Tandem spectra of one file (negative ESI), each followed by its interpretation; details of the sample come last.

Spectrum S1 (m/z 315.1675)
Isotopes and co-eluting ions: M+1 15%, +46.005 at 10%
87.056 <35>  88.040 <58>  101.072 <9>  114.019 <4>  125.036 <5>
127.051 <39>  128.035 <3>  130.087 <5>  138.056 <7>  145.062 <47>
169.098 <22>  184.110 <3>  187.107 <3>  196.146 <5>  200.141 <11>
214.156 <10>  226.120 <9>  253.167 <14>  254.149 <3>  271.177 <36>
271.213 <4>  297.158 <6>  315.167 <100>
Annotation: Ion formula C13H23N4O5-; adduct and structure open. Confidence 1.00. Observed at 89 s. Collision energy 30.
Peak assignments: 315.167 = precursor | 271.177 = C12H23N4O3- loss of CO2 | 253.167 = C12H21N4O2- loss of CH2O3 | 226.120 = C10H16N3O3- loss of C3H7NO2 | 214.156 = C10H20N3O2- | 200.141 = C9H18N3O2- | 196.146 = C10H18N3O- | 184.110 = C8H14N3O2- | 169.098 = C8H13N2O2- | 145.062 = C5H9N2O3- | 138.056 = C7H8NO2- | 130.087 = C6H12NO2- | 128.035 = C5H6NO3- | 127.051 = C5H7N2O2- | 125.036 = C5H5N2O2- | 114.019 = C4H4NO3- | 101.072 = C4H9N2O- | 88.040 = C3H6NO2- | 87.056 = C3H7N2O-

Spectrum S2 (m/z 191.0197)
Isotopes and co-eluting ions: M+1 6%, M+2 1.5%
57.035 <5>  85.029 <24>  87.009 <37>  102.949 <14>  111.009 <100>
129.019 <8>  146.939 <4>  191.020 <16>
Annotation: Neutral formula C6H8O7 ([M-H]-); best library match Citric acid, SMILES O=C(O)CC(O)(CC(=O)O)C(=O)O. (Carboxylic acids and derivatives). Observed at 85 s. Collision energy 30.
Peak assignments: 191.020 = precursor | 129.019 = C5H5O4- loss of CH2O3 | 111.009 = C5H3O3- loss of CH4O4 | 87.009 = C3H3O3- | 85.029 = C4H5O2- | 57.035 = C3H5O-

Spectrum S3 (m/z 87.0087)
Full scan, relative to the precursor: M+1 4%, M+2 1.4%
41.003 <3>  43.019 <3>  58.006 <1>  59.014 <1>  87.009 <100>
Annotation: Ion formula C3H3O3-; adduct and structure open. Confidence 1.00. Observed at 85 s. Collision energy 30.
Peak assignments: 87.009 = precursor | 59.014 = C2H3O2- loss of CO | 43.019 = C2H3O- loss of CO2 | 41.003 = C2HO- loss of CH2O2

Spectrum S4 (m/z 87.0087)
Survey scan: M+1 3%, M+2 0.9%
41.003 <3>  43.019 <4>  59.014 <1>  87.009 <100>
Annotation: Ion formula C3H3O3-; adduct and structure open. Confidence 1.00. Observed at 89 s. Collision energy 30.
Peak assignments: 87.009 = precursor | 59.014 = C2H3O2- loss of CO | 43.019 = C2H3O- loss of CO2 | 41.003 = C2HO- loss of CH2O2

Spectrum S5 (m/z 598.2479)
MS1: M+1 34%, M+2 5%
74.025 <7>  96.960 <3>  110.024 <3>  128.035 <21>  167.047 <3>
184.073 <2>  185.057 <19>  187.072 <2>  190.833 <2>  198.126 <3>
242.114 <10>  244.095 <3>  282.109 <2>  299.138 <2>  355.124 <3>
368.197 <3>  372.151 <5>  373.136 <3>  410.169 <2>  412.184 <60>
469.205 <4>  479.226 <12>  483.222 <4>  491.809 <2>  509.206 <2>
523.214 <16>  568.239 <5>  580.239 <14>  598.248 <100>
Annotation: Likely formula C24H37N7O11 ([M-H]-, ion C24H36N7O11-). Confidence 0.93. Observed at 87 s. Collision energy 30.
Peak assignments: 598.248 = precursor | 580.239 = C24H34N7O10- loss of H2O | 483.222 = C20H31N6O8- | 469.205 = C19H29N6O8- | 412.184 = C17H26N5O7- | 373.136 = C14H21N4O8- | 355.124 = C13H23O11- | 244.095 = C10H10N7O- | 242.114 = C10H16N3O4- | 185.057 = C7H9N2O4- | 184.073 = C7H10N3O3- | 167.047 = C7H7N2O3- | 128.035 = C5H6NO3- | 110.024 = C5H4NO2- | 74.025 = C2H4NO2-

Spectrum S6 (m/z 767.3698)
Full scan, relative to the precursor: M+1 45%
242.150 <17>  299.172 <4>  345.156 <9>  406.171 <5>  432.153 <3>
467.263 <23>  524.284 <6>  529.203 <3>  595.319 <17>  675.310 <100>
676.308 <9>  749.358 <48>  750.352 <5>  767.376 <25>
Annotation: No annotation. Observed at 88 s. Collision energy 30.

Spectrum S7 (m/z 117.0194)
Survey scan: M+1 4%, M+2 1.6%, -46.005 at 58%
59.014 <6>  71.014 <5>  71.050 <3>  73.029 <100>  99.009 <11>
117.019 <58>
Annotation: Ion formula C4H5O4-; adduct and structure open. Confidence 1.00. Observed at 85 s. Collision energy 30.
Peak assignments: 117.019 = precursor | 99.009 = C4H3O3- loss of H2O | 73.029 = C3H5O2- loss of CO2 | 71.014 = C3H3O2- loss of CH2O2 | 59.014 = C2H3O2- loss of C2H2O2

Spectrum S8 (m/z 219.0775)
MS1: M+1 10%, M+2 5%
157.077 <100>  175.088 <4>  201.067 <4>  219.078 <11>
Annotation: Likely formula C11H12N2O3 ([M-H]-, ion C11H11N2O3-). Confidence 0.99. Observed at 85 s. Collision energy 30.
Chance of each structure for C11H12N2O3 [M-H]-: O=C(O)C1CC2(O)c3ccccc3NC2N1 (30%) | Oxindolylalanine, NC(CC1C(=O)Nc2ccccc21)C(=O)O (20%) | O=C(O)C1CC2c3ccccc3NOC2N1 (6%) | other (44%)
Peak assignments: 219.078 = precursor | 175.088 = C10H11N2O- loss of CO2 | 157.077 = C10H9N2- loss of CH2O3

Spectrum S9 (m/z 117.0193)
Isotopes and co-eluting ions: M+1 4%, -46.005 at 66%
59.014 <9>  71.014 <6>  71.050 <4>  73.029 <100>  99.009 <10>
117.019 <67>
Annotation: Ion formula C4H5O4-; adduct and structure open. Confidence 1.00. Observed at 89 s. Collision energy 30.
Peak assignments: 117.019 = precursor | 99.009 = C4H3O3- loss of H2O | 73.029 = C3H5O2- loss of CO2 | 71.014 = C3H3O2- loss of CH2O2 | 59.014 = C2H3O2- loss of C2H2O2

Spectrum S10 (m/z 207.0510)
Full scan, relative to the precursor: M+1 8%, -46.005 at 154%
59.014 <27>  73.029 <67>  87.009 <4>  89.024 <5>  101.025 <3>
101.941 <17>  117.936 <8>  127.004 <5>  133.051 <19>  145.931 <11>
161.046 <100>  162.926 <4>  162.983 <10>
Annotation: Ion formula C7H11O7-; adduct and structure open. Confidence 1.00. Observed at 89 s. Collision energy 30.
Peak assignments: 161.046 = C6H9O5- loss of CH2O2 | 133.051 = C5H9O4- loss of C2H2O3 | 127.004 = C5H3O4- loss of C2H8O3 | 89.024 = C3H5O3- | 73.029 = C3H5O2- | 59.014 = C2H3O2-

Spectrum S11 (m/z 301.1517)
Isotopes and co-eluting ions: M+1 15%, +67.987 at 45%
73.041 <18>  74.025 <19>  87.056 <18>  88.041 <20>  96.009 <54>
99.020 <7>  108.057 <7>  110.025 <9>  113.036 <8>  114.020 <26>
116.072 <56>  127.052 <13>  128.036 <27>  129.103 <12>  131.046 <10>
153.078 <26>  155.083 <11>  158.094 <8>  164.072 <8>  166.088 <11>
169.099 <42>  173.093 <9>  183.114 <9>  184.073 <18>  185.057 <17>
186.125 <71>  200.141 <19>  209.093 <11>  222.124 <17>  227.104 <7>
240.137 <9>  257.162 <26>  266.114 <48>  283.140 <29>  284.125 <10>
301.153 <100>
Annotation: Likely formula C12H22N4O5 ([M-H]-, ion C12H21N4O5-). Confidence 1.00. Observed at 88 s. Collision energy 30.
Peak assignments: 301.153 = precursor | 284.125 = C12H18N3O5- loss of NH3 | 266.114 = C12H16N3O4- loss of H2O + NH3 | 257.162 = C11H21N4O3- loss of CO2 | 227.104 = C10H15N2O4- loss of C2H6N2O | 222.124 = C11H16N3O2- loss of CH5NO3 | 209.093 = C10H13N2O3- loss of C2H8N2O2 | 200.141 = C9H18N3O2- | 186.125 = C8H16N3O2- | 185.057 = C7H9N2O4- | 184.073 = C7H10N3O3- | 183.114 = C9H15N2O2- | 173.093 = C7H13N2O3- | 169.099 = C8H13N2O2- | 166.088 = C9H12NO2- | 164.072 = C9H10NO2- | 158.094 = C6H12N3O2- | 155.083 = C7H11N2O2- | 153.078 = C6H9N4O- | 131.046 = C4H7N2O3- | 129.103 = C6H13N2O- | 128.036 = C5H6NO3- | 127.052 = C5H7N2O2- | 116.072 = C5H10NO2- | 114.020 = C4H4NO3- | 113.036 = C4H5N2O2- | 110.025 = C5H4NO2- | 108.057 = C5H6N3- | 99.020 = C3H3N2O2- | 96.009 = C4H2NO2- | 88.041 = C3H6NO2- | 87.056 = C3H7N2O- | 74.025 = C2H4NO2- | 73.041 = C2H5N2O-

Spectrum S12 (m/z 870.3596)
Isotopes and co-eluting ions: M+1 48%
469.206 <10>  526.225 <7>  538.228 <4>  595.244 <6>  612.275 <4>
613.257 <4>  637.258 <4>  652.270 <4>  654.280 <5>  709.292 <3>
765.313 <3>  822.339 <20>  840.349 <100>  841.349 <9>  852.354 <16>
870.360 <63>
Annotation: Unassigned. Observed at 88 s. Collision energy 30.

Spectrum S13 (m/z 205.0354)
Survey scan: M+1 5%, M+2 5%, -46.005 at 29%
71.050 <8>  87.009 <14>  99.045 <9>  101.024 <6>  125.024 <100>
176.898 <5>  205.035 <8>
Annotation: [M-H]- of 2-methylcitrate (C7H10O7); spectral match. CC(C(=O)O)C(O)(CC(=O)O)C(=O)O. Compound class: Organic acids and derivatives > Carboxylic acids and derivatives. Observed at 86 s. Collision energy 30.
Peak assignments: 205.035 = precursor | 125.024 = C6H5O3- loss of CH4O4 | 101.024 = C4H5O3- | 99.045 = C5H7O2- | 87.009 = C3H3O3- | 71.050 = C4H7O-

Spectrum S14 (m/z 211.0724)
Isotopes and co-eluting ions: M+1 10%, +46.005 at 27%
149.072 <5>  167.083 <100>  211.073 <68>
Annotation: Likely formula C9H12N2O4 ([M-H]-, ion C9H11N2O4-). Confidence 0.99. Observed at 87 s. Collision energy 30.
Peak assignments: 211.073 = precursor | 167.083 = C8H11N2O2- loss of CO2 | 149.072 = C8H9N2O- loss of CH2O3

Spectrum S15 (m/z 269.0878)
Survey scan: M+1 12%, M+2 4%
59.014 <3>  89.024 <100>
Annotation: Ion formula C9H17O9-; adduct and structure open. Confidence 0.99. Observed at 85 s. Collision energy 30.
Peak assignments: 89.024 = C3H5O3-

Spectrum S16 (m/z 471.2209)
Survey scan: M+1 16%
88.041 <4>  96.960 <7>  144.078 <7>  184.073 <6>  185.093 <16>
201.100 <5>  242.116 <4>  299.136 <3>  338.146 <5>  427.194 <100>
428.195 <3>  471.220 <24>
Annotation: Likely formula C19H32N6O8 ([M-H]-, ion C19H31N6O8-). Class: Polypeptides. Confidence 0.99. Observed at 89 s. Collision energy 30.
Peak assignments: 471.220 = precursor | 427.194 = C17H27N6O7- loss of C2H4O | 338.146 = C14H20N5O5- | 201.100 = C7H13N4O3- | 185.093 = C8H13N2O3- | 184.073 = C7H10N3O3- | 144.078 = C5H10N3O2- | 88.041 = C3H6NO2-

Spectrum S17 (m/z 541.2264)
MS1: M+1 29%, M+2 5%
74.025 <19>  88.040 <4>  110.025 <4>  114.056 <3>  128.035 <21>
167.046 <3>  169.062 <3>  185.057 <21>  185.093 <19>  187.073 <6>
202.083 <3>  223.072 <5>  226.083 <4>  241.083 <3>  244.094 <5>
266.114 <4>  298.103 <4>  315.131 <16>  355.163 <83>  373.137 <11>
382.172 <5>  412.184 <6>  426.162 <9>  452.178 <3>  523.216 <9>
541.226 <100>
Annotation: Ion formula C22H33N6O10-; adduct and structure open. Confidence 0.99. Observed at 87 s. Collision energy 30.
Peak assignments: 541.226 = precursor | 523.216 = C22H31N6O9- loss of H2O | 452.178 = C19H26N5O8- loss of C3H7NO2 | 426.162 = C17H24N5O8- | 412.184 = C17H26N5O7- | 373.137 = C14H21N4O8- | 315.131 = C12H19N4O6- | 266.114 = C12H16N3O4- | 244.094 = C9H14N3O5- | 226.083 = C9H12N3O4- | 223.072 = C10H11N2O4- | 187.073 = C7H11N2O4- | 185.093 = C8H13N2O3- | 128.035 = C5H6NO3- | 110.025 = C5H4NO2- | 88.040 = C3H6NO2- | 74.025 = C2H4NO2-

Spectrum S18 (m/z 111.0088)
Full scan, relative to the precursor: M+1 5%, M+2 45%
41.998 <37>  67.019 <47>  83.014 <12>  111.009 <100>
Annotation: Likely formula C5H4O3 ([M-H]-, ion C5H3O3-). Confidence 0.98. Observed at 87 s. Collision energy 30.
Chance of each structure for C5H4O3 [M-H]-: 5-hydroxyfuran-2-carbaldehyde, O=Cc1ccc(O)o1 (12%) | 5-hydroxypyran-2-one, O=c1ccc(O)co1 (4%) | 3-hydroxy-2H-pyran-2-one, O=c1occcc1O (4%) | other (80%)
Peak assignments: 111.009 = precursor | 83.014 = C4H3O2- loss of CO | 67.019 = C4H3O- loss of CO2

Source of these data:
Organism or sample type: Lacticaseibacillus casei
MS platform: Thermo Orbitrap Exploris 120
Medium: MRS
Time: 2 hours
Genotype: wild type
Treatment: hydrogen peroxide oxidative stress
Dose: 1.5 mM
Material: bacterial cells
Method: negative ion mode, reversed phase
Dataset: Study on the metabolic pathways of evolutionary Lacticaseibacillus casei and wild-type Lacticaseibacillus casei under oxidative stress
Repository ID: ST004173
